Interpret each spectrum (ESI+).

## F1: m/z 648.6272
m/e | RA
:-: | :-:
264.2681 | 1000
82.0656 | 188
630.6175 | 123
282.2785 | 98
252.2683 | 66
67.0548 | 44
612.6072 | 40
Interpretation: Cer 18:1;O2/24:1, C42H81NO3, [M+H]+; ceramide by its class-specific fragments. Double-bond positions are not determined. Eluted at 303 s.

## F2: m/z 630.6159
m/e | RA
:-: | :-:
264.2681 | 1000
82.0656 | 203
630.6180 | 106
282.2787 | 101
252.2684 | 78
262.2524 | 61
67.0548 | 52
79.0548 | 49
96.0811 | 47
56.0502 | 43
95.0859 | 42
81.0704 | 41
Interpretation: Fragments are those of a ceramide. Mass fits Cer 18:1;O2/24:1, C42H81NO3, as [M+H-H2O]+. Double-bond positions are not determined. Eluted at 304 s.

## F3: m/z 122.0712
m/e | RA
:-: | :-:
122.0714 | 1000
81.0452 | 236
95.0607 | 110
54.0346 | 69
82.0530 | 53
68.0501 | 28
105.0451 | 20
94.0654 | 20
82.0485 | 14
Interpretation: Composition C6H8N3+; not identified further. (p = 1.00). Eluted at 304 s.

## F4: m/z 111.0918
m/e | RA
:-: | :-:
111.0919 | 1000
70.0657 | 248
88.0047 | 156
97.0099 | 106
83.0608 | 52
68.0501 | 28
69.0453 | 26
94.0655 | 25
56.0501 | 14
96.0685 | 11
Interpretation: Composition C6H11N2+; not identified further. (p = 1.00). Eluted at 306 s.

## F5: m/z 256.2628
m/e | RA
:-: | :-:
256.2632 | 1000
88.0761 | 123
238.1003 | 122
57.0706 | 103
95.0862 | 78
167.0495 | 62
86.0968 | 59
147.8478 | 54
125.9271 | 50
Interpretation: Likely formula C16H33NO ([M+H]+, ion C16H34NO+). (p = 0.95). Eluted at 307 s.
Possible structures for C16H33NO [M+H]+ (probability): Palmitamide, CCCCCCCCCCCCCCCC(N)=O 29%; 2-aminohexadecan-3-one, CCCCCCCCCCCCCC(=O)C(C)N 4%; something else 67%

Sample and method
Organism: Golden Syrian hamster
MS platform: Q Exactive Plus
Material: liver
Health: uninfected
Treatment: antibiotics
Method: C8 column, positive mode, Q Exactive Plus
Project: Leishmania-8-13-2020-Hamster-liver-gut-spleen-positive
